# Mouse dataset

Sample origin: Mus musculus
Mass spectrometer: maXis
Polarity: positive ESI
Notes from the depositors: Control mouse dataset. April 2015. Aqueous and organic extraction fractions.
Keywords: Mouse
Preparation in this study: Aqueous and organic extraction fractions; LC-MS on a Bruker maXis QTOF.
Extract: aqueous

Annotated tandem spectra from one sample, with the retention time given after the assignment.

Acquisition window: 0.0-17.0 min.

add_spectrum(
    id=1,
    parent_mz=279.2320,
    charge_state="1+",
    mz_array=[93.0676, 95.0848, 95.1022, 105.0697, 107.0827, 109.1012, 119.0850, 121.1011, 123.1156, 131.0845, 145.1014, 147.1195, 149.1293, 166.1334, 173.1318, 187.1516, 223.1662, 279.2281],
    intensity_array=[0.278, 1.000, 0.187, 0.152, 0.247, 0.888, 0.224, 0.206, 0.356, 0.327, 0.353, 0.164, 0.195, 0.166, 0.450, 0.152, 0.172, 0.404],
    annotation=["", "C7H11+", "", "C8H9+", "", "C8H13+", "C9H11+", "C9H13+", "C9H15+", "C10H11+", "C11H13+", "", "", "", "", "", "", "C18H31O2+ (precursor)"]
)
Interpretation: Composition C18H31O2+; not identified further. Confidence 1.00. tR 10.41 min.

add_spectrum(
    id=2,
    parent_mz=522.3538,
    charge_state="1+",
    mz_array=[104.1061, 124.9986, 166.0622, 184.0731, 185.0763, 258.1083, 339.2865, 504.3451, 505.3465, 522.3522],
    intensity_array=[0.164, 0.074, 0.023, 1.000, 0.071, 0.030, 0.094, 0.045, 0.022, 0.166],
    annotation=["C5H14NO+", "C2H6O4P+", "", "C5H15NO4P+", "", "", "C21H39O3+", "C26H51NO6P+ (H2O lost)", "", "C26H53NO7P+ (precursor)"]
)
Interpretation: Level 3: LPC 18:1 | C26H52NO7P | [M+H]+. tR 8.94 min.

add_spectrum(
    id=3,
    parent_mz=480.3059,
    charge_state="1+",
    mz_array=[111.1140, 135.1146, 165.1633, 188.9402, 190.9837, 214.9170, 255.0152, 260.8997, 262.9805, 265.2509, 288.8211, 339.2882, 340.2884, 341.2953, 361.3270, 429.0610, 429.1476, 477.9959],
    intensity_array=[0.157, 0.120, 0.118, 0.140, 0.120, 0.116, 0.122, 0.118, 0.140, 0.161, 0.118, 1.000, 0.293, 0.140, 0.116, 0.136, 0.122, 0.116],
    annotation=["", "", "C12H21+", "", "", "", "", "", "", "C18H33O+", "", "C21H39O3+", "", "", "", "", "", ""]
)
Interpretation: [M+H]+ of LPE 18:1, C23H46NO7P (rule-based lipid annotation). tR 8.78 min.

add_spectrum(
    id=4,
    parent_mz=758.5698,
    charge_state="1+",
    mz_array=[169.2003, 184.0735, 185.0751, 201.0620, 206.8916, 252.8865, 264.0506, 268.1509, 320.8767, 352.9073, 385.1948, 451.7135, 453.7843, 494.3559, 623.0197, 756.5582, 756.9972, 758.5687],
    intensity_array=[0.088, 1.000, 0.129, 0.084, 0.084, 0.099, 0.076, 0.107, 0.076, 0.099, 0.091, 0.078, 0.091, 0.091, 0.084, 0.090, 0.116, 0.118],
    annotation=["", "C5H15NO4P+", "", "", "", "", "", "", "", "", "", "", "", "C25H53NO6P+", "", "", "", "C42H81NO8P+ (precursor)"]
)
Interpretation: phosphatidylcholine; PC 34:2; C42H80NO8P; [M+H]+. tR 14.00 min.

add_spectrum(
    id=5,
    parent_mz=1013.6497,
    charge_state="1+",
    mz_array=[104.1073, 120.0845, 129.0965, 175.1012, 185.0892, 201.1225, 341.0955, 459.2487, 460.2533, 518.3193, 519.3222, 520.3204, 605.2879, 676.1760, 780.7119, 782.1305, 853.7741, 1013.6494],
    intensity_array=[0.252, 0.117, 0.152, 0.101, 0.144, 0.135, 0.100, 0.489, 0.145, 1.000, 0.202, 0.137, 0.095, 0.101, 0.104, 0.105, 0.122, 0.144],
    annotation=["C5H14NO+", "", "", "", "C6H14N2NaO3+", "C9H17N2O3+", "", "", "", "", "", "", "", "", "", "", "", "C48H100N2NaO14P2+ (precursor)"]
)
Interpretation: Composition C48H100N2NaO14P2+; not identified further. Another ion of the same compound would help confirm this. Confidence 0.95. tR 8.73 min.

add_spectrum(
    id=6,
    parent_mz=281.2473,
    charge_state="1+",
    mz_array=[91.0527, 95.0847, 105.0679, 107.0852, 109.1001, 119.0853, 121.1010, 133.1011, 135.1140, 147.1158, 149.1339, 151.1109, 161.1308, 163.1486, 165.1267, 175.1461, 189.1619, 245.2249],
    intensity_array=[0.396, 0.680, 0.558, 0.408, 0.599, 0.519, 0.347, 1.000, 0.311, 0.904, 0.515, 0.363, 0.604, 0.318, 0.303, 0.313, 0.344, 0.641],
    annotation=["C7H7+", "C7H11+", "", "C8H11+", "C8H13+", "C9H11+", "C9H13+", "C10H13+", "", "C11H15+", "", "C10H15O+", "", "C12H19+", "C11H17O+", "", "", "C18H29+ (2 H2O lost)"]
)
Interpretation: Composition C18H33O2+; not identified further. Confidence 1.00. tR 10.98 min.

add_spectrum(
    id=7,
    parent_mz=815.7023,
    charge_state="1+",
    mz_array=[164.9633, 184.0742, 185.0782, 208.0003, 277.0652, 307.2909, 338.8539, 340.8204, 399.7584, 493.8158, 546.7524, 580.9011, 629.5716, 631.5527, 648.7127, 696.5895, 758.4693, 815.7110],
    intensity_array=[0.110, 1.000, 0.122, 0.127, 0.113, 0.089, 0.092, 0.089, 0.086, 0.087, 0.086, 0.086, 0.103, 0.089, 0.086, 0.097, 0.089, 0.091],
    annotation=["", "C12H10NO+", "", "C5H7NO6P+", "", "", "", "", "", "", "", "", "", "C36H76N2O4P+", "", "", "", ""]
)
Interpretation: Lipid: SM 42:1;O2 (C47H95N2O6P, [M+H]+). tR 12.91 min.

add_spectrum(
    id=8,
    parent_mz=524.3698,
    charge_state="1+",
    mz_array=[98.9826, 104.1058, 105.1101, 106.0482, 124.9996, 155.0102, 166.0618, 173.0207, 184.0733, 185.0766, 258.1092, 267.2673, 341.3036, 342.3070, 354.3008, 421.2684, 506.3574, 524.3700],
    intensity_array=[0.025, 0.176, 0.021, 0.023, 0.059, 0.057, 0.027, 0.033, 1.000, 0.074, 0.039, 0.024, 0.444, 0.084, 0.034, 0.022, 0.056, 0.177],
    annotation=["", "C5H14NO+", "", "", "C2H6O4P+", "C3H8O5P+", "", "", "C5H15NO4P+", "", "", "", "C21H41O3+", "", "", "", "C26H53NO6P+ (H2O lost)", "C26H55NO7P+ (precursor)"]
)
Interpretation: Fragments are those of a lysophosphatidylcholine. Mass fits LPC 18:0, C26H54NO7P, as [M+H]+. tR 9.44 min.

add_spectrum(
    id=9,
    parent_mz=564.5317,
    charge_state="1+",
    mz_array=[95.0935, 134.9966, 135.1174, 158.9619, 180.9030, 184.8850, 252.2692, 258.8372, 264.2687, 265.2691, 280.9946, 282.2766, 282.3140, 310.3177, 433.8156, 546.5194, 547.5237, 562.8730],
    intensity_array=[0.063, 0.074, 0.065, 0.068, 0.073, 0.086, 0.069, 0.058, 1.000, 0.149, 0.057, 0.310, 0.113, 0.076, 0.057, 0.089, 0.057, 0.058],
    annotation=["", "", "C10H15+", "", "", "", "C17H34N+", "", "C18H34N+", "", "", "C18H36NO+", "C19H40N+", "", "", "C36H68NO2+ (H2O lost)", "", ""]
)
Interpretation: Cer 18:1;O2/18:1, C36H69NO3, [M+H]+; ceramide by its class-specific fragments. tR 13.93 min.

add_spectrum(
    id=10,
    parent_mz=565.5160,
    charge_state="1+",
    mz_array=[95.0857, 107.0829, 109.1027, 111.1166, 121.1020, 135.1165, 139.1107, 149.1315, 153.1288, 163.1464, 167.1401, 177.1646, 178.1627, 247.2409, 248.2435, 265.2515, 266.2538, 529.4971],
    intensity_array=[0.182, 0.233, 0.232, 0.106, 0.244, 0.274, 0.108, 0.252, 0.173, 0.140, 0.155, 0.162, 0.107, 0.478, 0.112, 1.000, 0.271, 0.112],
    annotation=["C7H11+", "", "", "C8H15+", "C9H13+", "C10H15+", "C9H15O+", "C11H17+", "", "C12H19+", "", "C13H21+", "", "C18H31+", "", "C18H33O+", "", "C36H65O2+ (2 H2O lost)"]
)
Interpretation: Composition C36H69O4+; not identified further. Confidence 1.00. tR 11.64 min.
